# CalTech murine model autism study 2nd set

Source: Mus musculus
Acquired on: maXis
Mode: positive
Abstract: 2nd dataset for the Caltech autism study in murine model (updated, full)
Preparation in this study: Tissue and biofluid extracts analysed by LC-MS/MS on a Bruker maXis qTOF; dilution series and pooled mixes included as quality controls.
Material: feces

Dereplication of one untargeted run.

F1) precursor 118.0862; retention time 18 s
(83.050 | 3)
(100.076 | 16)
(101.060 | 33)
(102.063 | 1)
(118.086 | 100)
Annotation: Composition C5H12NO2+; not identified further. Confidence 1.00.
Fragment ions: 83.050 C5H7O+ (loss of H2O + NH3); 100.076 C5H10NO+ (loss of H2O); 101.060 C5H9O2+ (loss of NH3); 118.086 C5H12NO2+ precursor

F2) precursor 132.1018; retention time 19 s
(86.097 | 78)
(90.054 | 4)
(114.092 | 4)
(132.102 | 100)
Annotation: Likely formula C6H13NO2 ([M+H]+, ion C6H14NO2+). Likely class: Carboxylic acids and derivatives. Confidence 0.99.
Possible structures for C6H13NO2 [M+H]+ (probability): 2-(propylamino)propanoic acid, CCCNC(C)C(=O)O: 0.10; Leucine, CC(C)CC(N)C(=O)O: 0.09; something else: 0.81
Fragment ions: 86.097 C5H12N+ (loss of CH2O2); 90.054 C3H8NO2+ (loss of C3H6); 114.092 C6H12NO+ (loss of H2O); 132.102 C6H14NO2+ precursor

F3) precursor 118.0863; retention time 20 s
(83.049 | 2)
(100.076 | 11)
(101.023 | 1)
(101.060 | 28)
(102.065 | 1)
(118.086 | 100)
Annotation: Composition C5H12NO2+; not identified further. Confidence 1.00.
Fragment ions: 83.049 C5H7O+ (loss of H2O + NH3); 100.076 C5H10NO+ (loss of H2O); 101.060 C5H9O2+ (loss of NH3); 118.086 C5H12NO2+ precursor

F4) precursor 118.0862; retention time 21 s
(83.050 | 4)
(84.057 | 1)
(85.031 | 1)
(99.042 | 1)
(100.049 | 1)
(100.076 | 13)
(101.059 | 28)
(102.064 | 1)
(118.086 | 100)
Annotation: Composition C5H12NO2+; not identified further. Confidence 1.00.
Fragment ions: 83.050 C5H7O+ (loss of H2O + NH3); 100.076 C5H10NO+ (loss of H2O); 101.059 C5H9O2+ (loss of NH3); 118.086 C5H12NO2+ precursor

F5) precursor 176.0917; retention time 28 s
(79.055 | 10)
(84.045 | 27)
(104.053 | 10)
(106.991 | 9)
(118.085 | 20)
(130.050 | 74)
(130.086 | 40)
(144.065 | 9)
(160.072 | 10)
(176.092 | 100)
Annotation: Likely formula C7H13NO4 ([M+H]+, ion C7H14NO4+). Likely class: Carboxylic acids and derivatives. Confidence 0.98.
Possible structures for C7H13NO4 [M+H]+ (probability): Poly(gamma-ethyl L-glutamate), CCOC(=O)CCC(N)C(=O)O: 0.34; dimethyl 2-aminopentanedioate, COC(=O)CCC(N)C(=O)OC: 0.17; something else: 0.49
Fragment ions: 79.055 C6H7+ (loss of CH7NO4); 84.045 C4H6NO+ (loss of C3H8O3); 130.050 C5H8NO3+ (loss of C2H6O); 130.086 C6H12NO2+ (loss of CH2O2); 144.065 C6H10NO3+ (loss of CH4O); 176.092 C7H14NO4+ precursor

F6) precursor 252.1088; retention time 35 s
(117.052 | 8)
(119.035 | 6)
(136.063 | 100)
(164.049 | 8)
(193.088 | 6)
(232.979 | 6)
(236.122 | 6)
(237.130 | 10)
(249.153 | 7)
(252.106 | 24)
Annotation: Likely formula C10H13N5O3 ([M+H]+, ion C10H14N5O3+). Confidence 0.92.
Possible structures for C10H13N5O3 [M+H]+ (probability): cordycepin, Nc1ncnc2c1ncn2C1OC(CO)CC1O: 0.26; 5'-deoxyadenosine, CC1OC(n2cnc3c(N)ncnc32)C(O)C1O: 0.07; Oxetanocin A, Nc1ncnc2c1ncn2C1OC(CO)C1CO: 0.05; Deoxyadenosine, Nc1ncnc2c1ncn2C1CC(O)C(CO)O1: 0.05; Nc1ncnc2c1ncn2C1OCC(CO)C1O: 0.04; something else: 0.53
Fragment ions: 119.035 C5H3N4+; 136.063 C7H8N2O+•

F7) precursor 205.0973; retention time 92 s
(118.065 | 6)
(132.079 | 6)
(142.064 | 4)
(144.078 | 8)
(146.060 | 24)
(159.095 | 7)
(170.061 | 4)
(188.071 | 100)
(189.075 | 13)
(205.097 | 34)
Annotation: [M+H]+, C11H12N2O2, NC(Cc1c[nH]c2ccccc12)C(=O)O, Tryptophan [level 2] Alternative with the same formula: O=C(O)CNCc1c[nH]c2ccccc12. Class: Organoheterocyclic compounds > Indoles and derivatives.
Fragment ions: 118.065 C8H8N+ (loss of C3H5NO2); 146.060 C9H8NO+ (loss of C2H5NO); 170.061 C11H8NO+ (loss of H2O + NH3); 188.071 C11H10NO2+ (loss of NH3); 205.097 C11H13N2O2+ precursor

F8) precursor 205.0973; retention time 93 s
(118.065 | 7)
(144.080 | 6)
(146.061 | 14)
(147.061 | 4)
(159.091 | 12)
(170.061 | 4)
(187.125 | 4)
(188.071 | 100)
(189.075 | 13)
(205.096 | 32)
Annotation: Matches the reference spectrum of Tryptophan. Formula C11H12N2O2, ion [M+H]+, structure NC(Cc1c[nH]c2ccccc12)C(=O)O. The spectrum does not separate it from O=C(O)CNCc1c[nH]c2ccccc12. Class: Indoles and derivatives.
Fragment ions: 118.065 C8H8N+ (loss of C3H5NO2); 144.080 C10H10N+ (loss of CH3NO2); 146.061 C9H8NO+ (loss of C2H5NO); 159.091 C10H11N2+ (loss of CH2O2); 188.071 C11H10NO2+ (loss of NH3); 205.096 C11H13N2O2+ precursor

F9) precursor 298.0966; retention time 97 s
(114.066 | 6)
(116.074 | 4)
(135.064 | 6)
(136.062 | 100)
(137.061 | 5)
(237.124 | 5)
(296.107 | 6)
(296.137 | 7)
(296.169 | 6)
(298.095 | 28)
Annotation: Likely formula C11H15N5O3S ([M+H]+, ion C11H16N5O3S+). Confidence 0.90.
Fragment ions: 114.066 C4H8N3O+; 136.062 C5H6N5+; 137.061 C8H9O2+; 298.095 C11H16N5O3S+ precursor

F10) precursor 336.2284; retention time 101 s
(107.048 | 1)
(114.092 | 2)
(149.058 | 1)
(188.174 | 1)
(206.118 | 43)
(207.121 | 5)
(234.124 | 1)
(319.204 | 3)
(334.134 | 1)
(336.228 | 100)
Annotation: Likely formula C18H29N3O3 ([M+H]+, ion C18H30N3O3+). Likely class: Phenols. Confidence 0.97.
Possible structures for C18H29N3O3 [M+H]+ (probability): CC(=O)NCCCCNCCCNC(=O)CCc1ccc(O)cc1 (in silico): 0.22; something else: 0.78
Fragment ions: 114.092 C6H12NO+; 206.118 C12H16NO2+; 336.228 C18H30N3O3+ precursor

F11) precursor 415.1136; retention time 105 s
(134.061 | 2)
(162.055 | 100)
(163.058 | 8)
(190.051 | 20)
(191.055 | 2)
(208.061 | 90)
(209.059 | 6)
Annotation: Composition C20H19N2O8+; not identified further. Confidence 0.98.
Fragment ions: 162.055 C9H8NO2+; 208.061 C10H10NO4+; 209.059 C14H9O2+

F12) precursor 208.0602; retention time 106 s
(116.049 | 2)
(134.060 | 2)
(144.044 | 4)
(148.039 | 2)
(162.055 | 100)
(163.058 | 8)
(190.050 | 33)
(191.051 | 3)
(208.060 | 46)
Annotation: Composition C10H10NO4+; not identified further. Confidence 1.00.
Fragment ions: 144.044 C9H6NO+ (loss of CH2O2 + H2O); 162.055 C9H8NO2+ (loss of CH2O2); 190.050 C10H8NO3+ (loss of H2O); 208.060 C10H10NO4+ precursor

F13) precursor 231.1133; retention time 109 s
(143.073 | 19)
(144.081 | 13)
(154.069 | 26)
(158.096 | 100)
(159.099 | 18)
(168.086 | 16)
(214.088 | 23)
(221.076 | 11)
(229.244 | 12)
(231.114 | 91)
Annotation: Composition C13H15N2O2+; not identified further. Confidence 0.94.
Possible structures for C13H14N2O2 [M+H]+ (probability): Tetrahydroharman-3-carboxylic acid, CC1NC(C(=O)O)Cc2c1[nH]c1ccccc21: 0.43; something else: 0.57
Fragment ions: 143.073 C10H9N+•; 144.081 C10H10N+ (loss of C3H5NO2); 158.096 C11H12N+ (loss of C2H3NO2); 231.114 C13H15N2O2+ precursor

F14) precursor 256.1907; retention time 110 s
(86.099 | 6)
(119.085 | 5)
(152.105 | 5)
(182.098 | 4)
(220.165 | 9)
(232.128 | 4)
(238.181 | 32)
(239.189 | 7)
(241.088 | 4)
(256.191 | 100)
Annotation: Composition C14H26NO3+; not identified further. Confidence 0.93.
Fragment ions: 119.085 C9H11+; 238.181 C14H24NO2+ (loss of H2O); 256.191 C14H26NO3+ precursor

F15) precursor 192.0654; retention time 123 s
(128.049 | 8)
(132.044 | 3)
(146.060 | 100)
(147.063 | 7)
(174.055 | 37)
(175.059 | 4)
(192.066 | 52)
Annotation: Composition C10H10NO3+; not identified further. Likely class: Indoles and derivatives. Confidence 1.00.
Fragment ions: 128.049 C9H6N+ (loss of CH2O2 + H2O); 146.060 C9H8NO+ (loss of CH2O2); 174.055 C10H8NO2+ (loss of H2O); 192.066 C10H10NO3+ precursor

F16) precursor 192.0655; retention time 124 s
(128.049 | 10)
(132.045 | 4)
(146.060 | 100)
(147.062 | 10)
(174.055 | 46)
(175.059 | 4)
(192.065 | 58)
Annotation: Composition C10H10NO3+; not identified further. Confidence 1.00.
Fragment ions: 128.049 C9H6N+ (loss of CH2O2 + H2O); 146.060 C9H8NO+ (loss of CH2O2); 174.055 C10H8NO2+ (loss of H2O); 192.065 C10H10NO3+ precursor

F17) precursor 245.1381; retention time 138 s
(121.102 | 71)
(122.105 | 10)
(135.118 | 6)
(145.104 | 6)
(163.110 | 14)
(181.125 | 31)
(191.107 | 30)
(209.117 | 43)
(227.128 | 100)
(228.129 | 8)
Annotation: Composition C12H21O5+; not identified further. Another ion of the same compound would help confirm this. Confidence 0.98.
Fragment ions: 121.102 C9H13+; 135.118 C10H15+; 191.107 C12H15O2+ (loss of 3 H2O); 209.117 C12H17O3+ (loss of 2 H2O); 227.128 C12H19O4+ (loss of H2O)

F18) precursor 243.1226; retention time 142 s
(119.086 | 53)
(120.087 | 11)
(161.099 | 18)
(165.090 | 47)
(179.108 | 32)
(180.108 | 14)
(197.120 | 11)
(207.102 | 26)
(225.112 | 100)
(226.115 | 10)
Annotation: Composition C12H19O5+; not identified further. Another ion of the same compound would help confirm this. Confidence 0.98.
Fragment ions: 119.086 C9H11+; 165.090 C10H13O2+ (loss of C2H6O3); 207.102 C12H15O3+ (loss of 2 H2O); 225.112 C12H17O4+ (loss of H2O)

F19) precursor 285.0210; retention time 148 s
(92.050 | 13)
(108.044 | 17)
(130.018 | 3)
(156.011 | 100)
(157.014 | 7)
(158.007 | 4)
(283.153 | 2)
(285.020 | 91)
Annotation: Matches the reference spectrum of Sulfachloropyridazine. Formula C10H9ClN4O2S, ion [M+H]+, structure Nc1ccc(S(=O)(=O)Nc2ccc(Cl)nn2)cc1. Ambiguous: Sulfaclozine (Nc1ccc(S(=O)(=O)Nc2cncc(Cl)n2)cc1) fits too.
Fragment ions: 92.050 C6H6N+; 108.044 C6H6NO+; 130.018 C4H5ClN3+; 156.011 C6H6NO2S+; 285.020 C10H10ClN4O2S+ precursor

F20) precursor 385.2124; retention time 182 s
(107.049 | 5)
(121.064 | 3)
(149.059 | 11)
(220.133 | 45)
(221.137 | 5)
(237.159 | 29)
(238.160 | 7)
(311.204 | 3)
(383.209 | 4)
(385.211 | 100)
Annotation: Composition C22H29N2O4+; not identified further. Confidence 0.99.
Fragment ions: 107.049 C7H7O+; 121.064 C8H9O+; 149.059 C9H9O2+; 220.133 C13H18NO2+; 237.159 C13H21N2O2+; 385.211 C22H29N2O4+ precursor

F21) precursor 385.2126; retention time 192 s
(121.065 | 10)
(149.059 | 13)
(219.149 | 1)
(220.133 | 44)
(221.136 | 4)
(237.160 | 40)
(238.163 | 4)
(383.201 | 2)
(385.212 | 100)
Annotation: Composition C22H29N2O4+; not identified further. Confidence 0.99.
Fragment ions: 121.065 C8H9O+; 149.059 C9H9O2+; 220.133 C13H18NO2+; 237.160 C13H21N2O2+; 385.212 C22H29N2O4+ precursor

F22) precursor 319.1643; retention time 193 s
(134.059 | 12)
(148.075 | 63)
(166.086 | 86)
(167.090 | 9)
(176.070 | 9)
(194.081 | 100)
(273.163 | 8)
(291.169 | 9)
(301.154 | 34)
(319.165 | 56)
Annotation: Likely formula C17H22N2O4 ([M+H]+, ion C17H23N2O4+). Confidence 0.94.
Fragment ions: 134.059 C8H8NO+; 148.075 C9H10NO+; 166.086 C9H12NO2+; 176.070 C10H10NO2+; 194.081 C10H12NO3+; 291.169 C16H23N2O3+ (loss of CO); 301.154 C17H21N2O3+ (loss of H2O); 319.165 C17H23N2O4+ precursor

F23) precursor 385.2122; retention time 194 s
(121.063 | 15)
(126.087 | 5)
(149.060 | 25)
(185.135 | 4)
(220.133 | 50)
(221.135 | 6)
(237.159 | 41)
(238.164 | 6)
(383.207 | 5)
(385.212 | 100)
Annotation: Composition C22H29N2O4+; not identified further. Confidence 0.99.
Fragment ions: 149.060 C9H9O2+; 220.133 C13H18NO2+; 385.212 C22H29N2O4+ precursor

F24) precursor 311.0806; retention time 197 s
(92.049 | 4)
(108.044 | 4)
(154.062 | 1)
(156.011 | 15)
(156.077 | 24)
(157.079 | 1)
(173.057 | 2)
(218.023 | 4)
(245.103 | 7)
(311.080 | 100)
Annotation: [M+H]+ of Sulfadimethoxine (C12H14N4O4S); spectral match. COc1cc(NS(=O)(=O)c2ccc(N)cc2)nc(OC)n1 The isomer Sulfadoxine (COc1ncnc(NS(=O)(=O)c2ccc(N)cc2)c1OC) fits about as well.
Fragment ions: 92.049 C6H6N+; 108.044 C6H6NO+; 156.011 C6H6NO2S+; 156.077 C6H10N3O2+; 218.023 C6H8N3O4S+ (loss of C6H7N); 245.103 C12H13N4O2+ (loss of H2O2S); 311.080 C12H15N4O4S+ precursor

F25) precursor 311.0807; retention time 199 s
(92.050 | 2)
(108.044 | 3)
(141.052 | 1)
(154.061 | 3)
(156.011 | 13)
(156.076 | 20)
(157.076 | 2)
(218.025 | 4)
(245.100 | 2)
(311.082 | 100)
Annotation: [M+H]+ of C12H14N4O4S. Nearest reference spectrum Sulfadimethoxine, COc1cc(NS(=O)(=O)c2ccc(N)cc2)nc(OC)n1; the fit is partial, so an isomer is as likely. The spectrum does not separate it from Sulfadoxine (COc1ncnc(NS(=O)(=O)c2ccc(N)cc2)c1OC). (Benzene and substituted derivatives).
Fragment ions: 92.050 C6H6N+; 108.044 C6H6NO+; 154.061 C6H8N3O2+; 156.011 C6H6NO2S+; 156.076 C6H10N3O2+; 311.082 C12H15N4O4S+ precursor

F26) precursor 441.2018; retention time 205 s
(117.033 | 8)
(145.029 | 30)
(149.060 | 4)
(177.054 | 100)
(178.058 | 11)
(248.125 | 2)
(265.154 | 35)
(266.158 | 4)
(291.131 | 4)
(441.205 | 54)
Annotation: Level 2: Diferuloyl putrescine | C24H28N2O6 | [M+H]+ | COc1cc(C=CC(=O)NCCCCNC(=O)C=Cc2ccc(O)c(OC)c2)ccc1O. Belongs to Phenols.
Fragment ions: 117.033 C8H5O+; 145.029 C9H5O2+; 149.060 C9H9O2+; 177.054 C10H9O3+ feruloyl acylium; 265.154 C14H21N2O3+; 441.205 C24H29N2O6+ precursor

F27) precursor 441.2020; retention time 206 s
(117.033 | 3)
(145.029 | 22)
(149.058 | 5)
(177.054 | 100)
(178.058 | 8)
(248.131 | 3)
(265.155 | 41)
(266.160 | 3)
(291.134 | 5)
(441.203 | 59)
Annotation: Diferuloyl putrescine, C24H28N2O6, [M+H]+, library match (level 2). SMILES C(=Cc1ccc(O)c(OC)c1)C(=O)NCCCCNC(=O)C=Cc1ccc(O)c(OC)c1 Stereochemistry is not determined.
Fragment ions: 117.033 C8H5O+; 145.029 C9H5O2+; 177.054 C10H9O3+ feruloyl acylium; 265.155 C14H21N2O3+; 291.134 C15H19N2O4+; 441.203 C24H29N2O6+ precursor

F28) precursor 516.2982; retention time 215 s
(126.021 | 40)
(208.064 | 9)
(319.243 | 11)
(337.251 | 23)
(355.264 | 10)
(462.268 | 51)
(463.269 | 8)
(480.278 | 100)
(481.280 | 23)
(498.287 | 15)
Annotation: taurohyocholic acid, CC(CCC(=O)NCCS(=O)(=O)O)C1CCC2C3C(O)C(O)C4CC(O)CCC4(C)C3CCC12C or a close isomer (C26H45NO7S, [M+H]+). Confidence 0.94.
Possible structures for C26H45NO7S [M+H]+ (probability): taurohyocholic acid, CC(CCC(=O)NCCS(=O)(=O)O)C1CCC2C3C(O)C(O)C4CC(O)CCC4(C)C3CCC12C: 0.30; CC(CCC(=O)NCCS(=O)(=O)O)C1CCC2C3CC(O)C4CC(O)CCC4(C)C3CC(O)C12C: 0.07; CC(CCC(=O)NCCS(=O)(=O)O)C1CCC2C3(O)CCC4CC(O)CCC4(C)C3CC(O)C12C: 0.05; something else: 0.58
Fragment ions: 126.021 C2H8NO3S+; 208.064 C7H14NO4S+; 319.243 C24H31+; 355.264 C24H35O2+; 462.268 C26H40NO4S+ (loss of 3 H2O); 480.278 C26H42NO5S+ (loss of 2 H2O); 498.287 C26H44NO6S+ (loss of H2O)

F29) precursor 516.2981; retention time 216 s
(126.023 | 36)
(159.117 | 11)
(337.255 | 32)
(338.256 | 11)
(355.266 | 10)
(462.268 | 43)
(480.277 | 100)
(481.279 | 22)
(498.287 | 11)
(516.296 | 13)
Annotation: taurohyocholic acid, CC(CCC(=O)NCCS(=O)(=O)O)C1CCC2C3C(O)C(O)C4CC(O)CCC4(C)C3CCC12C or a close isomer (C26H45NO7S, [M+H]+). Likely class: Steroids and steroid derivatives. Confidence 0.91.
Possible structures for C26H45NO7S [M+H]+ (probability): taurohyocholic acid, CC(CCC(=O)NCCS(=O)(=O)O)C1CCC2C3C(O)C(O)C4CC(O)CCC4(C)C3CCC12C: 0.30; CC(CCC(=O)NCCS(=O)(=O)O)C1CCC2C3CC(O)C4CC(O)CCC4(C)C3CC(O)C12C: 0.07; CC(CCC(=O)NCCS(=O)(=O)O)C1CCC2C3(O)CCC4CC(O)CCC4(C)C3CC(O)C12C: 0.05; something else: 0.58
Fragment ions: 126.023 C2H8NO3S+; 159.117 C12H15+; 337.255 C21H37OS+; 355.266 C21H39O2S+; 462.268 C26H40NO4S+ (loss of 3 H2O); 480.277 C26H42NO5S+ (loss of 2 H2O); 498.287 C26H44NO6S+ (loss of H2O); 516.296 C26H46NO7S+ precursor

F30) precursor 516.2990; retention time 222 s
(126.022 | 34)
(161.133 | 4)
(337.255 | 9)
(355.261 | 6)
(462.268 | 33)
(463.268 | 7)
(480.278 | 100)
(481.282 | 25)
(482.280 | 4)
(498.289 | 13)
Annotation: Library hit: taurohyocholic acid; C26H45NO7S; [M+H]+; CC(CCC(=O)NCCS(=O)(=O)O)C1CCC2C3C(O)C(O)C4CC(O)CCC4(C)C3CCC12C. Isomers are not excluded.
Fragment ions: 126.022 C2H8NO3S+; 337.255 C21H37OS+; 462.268 C26H40NO4S+ (loss of 3 H2O); 480.278 C26H42NO5S+ (loss of 2 H2O); 498.289 C26H44NO6S+ (loss of H2O)

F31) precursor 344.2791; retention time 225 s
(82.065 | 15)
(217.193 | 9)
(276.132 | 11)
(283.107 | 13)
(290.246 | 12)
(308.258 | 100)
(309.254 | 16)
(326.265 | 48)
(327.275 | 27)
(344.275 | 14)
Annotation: Composition C19H38NO4+; not identified further. Confidence 0.99.
Fragment ions: 82.065 C5H8N+; 308.258 C19H34NO2+ (loss of 2 H2O)

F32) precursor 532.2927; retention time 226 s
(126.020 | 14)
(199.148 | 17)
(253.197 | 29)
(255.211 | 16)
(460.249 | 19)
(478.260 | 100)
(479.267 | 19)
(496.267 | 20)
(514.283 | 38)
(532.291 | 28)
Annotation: Likely formula C26H45NO8S ([M+H]+, ion C26H46NO8S+). Likely class: Steroids and steroid derivatives. Confidence 0.95.
Fragment ions: 199.148 C15H19+; 255.211 C19H27+; 460.249 C23H40O7S+•; 479.267 C23H43O8S+ (loss of C3H3N); 514.283 C26H44NO7S+ (loss of H2O); 532.291 C26H46NO8S+ precursor

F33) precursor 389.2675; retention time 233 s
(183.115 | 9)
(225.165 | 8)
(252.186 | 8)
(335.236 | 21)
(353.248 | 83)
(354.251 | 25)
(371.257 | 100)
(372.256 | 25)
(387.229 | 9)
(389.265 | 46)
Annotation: Composition C24H37O4+; not identified further. Likely class: Steroids and steroid derivatives. Confidence 1.00.
Possible structures (probability): 3beta-Hydroxy-11-oxo-5beta-chol-8-en-24-oic Acid, CC(CCC(=O)O)C1CCC2C3=C(C(=O)CC21C)C1(C)CCC(O)CC1CC3 as [M+H]+: 0.04; 3,12-Diketocholanic acid, CC(CCC(=O)O)C1CCC2C3CCC4CC(=O)CCC4(C)C3CC(=O)C12C as [M+H]+: 0.04; 3beta,7alpha,12alpha-Trihydroxychol-5-en-24-oic Acid, CC(CCC(=O)O)C1CCC2C3C(O)C=C4CC(O)CCC4(C)C3CC(O)C12C as [M+H-H2O]+: 0.03; something else: 0.89
Fragment ions: 225.165 C17H21+; 335.236 C24H31O+ (loss of 3 H2O); 353.248 C24H33O2+ (loss of 2 H2O); 371.257 C24H35O3+ (loss of H2O); 389.265 C24H37O4+ precursor

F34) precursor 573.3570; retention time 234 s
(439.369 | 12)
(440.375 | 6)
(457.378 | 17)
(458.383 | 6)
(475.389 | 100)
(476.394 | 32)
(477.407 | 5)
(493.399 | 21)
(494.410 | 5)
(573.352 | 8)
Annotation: Likely formula C29H52N2O7S ([M+H]+, ion C29H53N2O7S+). Likely class: Steroids and steroid derivatives. Confidence 0.95.
Possible structures for C29H52N2O7S [M+H]+ (probability): CC(CCC(=O)NCCCCCN)C1CCC2C3C(O)CC4CC(OS(=O)(=O)O)CCC4(C)C3CC(O)C12C (in silico): 0.17; CC(CCC(=O)NCCCCCN)C1CCC2C3C(O)CC4CC(O)CCC4(C)C3CC(OS(=O)(=O)O)C12C (in silico): 0.03; something else: 0.80
Fragment ions: 475.389 C29H51N2O3+ (loss of H2O4S); 477.407 C29H53N2O3+ (loss of O4S); 493.399 C29H53N2O4+ (loss of SO3); 573.352 C29H53N2O7S+ precursor

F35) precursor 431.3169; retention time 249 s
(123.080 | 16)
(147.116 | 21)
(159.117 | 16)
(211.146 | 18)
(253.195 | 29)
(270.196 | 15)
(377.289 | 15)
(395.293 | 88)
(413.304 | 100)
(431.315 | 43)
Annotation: Composition C27H43O4+; not identified further. Confidence 0.93.
Fragment ions: 123.080 C8H11O+; 147.116 C11H15+; 159.117 C12H15+; 253.195 C19H25+; 395.293 C27H39O2+ (loss of 2 H2O); 413.304 C27H41O3+ (loss of H2O); 431.315 C27H43O4+ precursor

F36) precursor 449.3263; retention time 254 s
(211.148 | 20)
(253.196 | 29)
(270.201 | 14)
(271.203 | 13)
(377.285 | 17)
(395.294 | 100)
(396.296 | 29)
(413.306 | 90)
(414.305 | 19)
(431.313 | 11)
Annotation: Composition C27H45O5+; not identified further. Likely class: Steroids and steroid derivatives. Confidence 0.99.
Possible structures for C27H46O6 [M+H-H2O]+ (probability): CC(CCCC(C)C1C(O)CC2C3C(O)CC4CC(O)CCC4(C)C3CC(O)C21C)C(=O)O: 0.10; something else: 0.90
Fragment ions: 211.148 C16H19+; 377.285 C27H37O+ (loss of H8O4); 395.294 C27H39O2+ (loss of 3 H2O); 413.306 C27H41O3+ (loss of 2 H2O)

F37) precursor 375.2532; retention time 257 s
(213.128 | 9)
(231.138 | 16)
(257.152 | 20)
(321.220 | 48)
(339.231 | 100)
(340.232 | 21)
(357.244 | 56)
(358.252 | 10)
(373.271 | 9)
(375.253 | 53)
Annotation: Composition C23H35O4+; not identified further. Confidence 1.00.
Possible structures for C23H34O4 [M+H]+ (probability): Digitoxigenin, CC12CCC(O)CC1CCC1C2CCC2(C)C(C3=CC(=O)OC3)CCC12O: 0.05; CC12CCC(O)CC1CCC1C2CC(O)C2(C)C(C3=CC(=O)OC3)CCC12: 0.04; CC12CCC(O)CC1CCC1(O)C2CCC2(C)C(C3=CC(=O)OC3)CCC21: 0.04; CC(CC(=O)O)C1CCC2C3C(=O)CC4CC(=O)CCC4(C)C3CCC12C: 0.04; Calcitroate, C=C1C(=CC=C2CCCC3(C)C2CCC3C(C)CC(=O)O)CC(O)CC1O: 0.04; something else: 0.79
Fragment ions: 213.128 C15H17O+; 231.138 C15H19O2+; 321.220 C23H29O+ (loss of 3 H2O); 339.231 C23H31O2+ (loss of 2 H2O); 357.244 C23H33O3+ (loss of H2O); 358.252 C23H34O3+•; 375.253 C23H35O4+ precursor

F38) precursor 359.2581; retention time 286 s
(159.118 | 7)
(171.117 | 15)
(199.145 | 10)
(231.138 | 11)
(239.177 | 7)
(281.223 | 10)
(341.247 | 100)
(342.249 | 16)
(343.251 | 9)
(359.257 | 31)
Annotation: Composition C23H35O3+; not identified further. Confidence 1.00.
Fragment ions: 171.117 C13H15+; 231.138 C15H19O2+; 341.247 C23H33O2+ (loss of H2O); 359.257 C23H35O3+ precursor
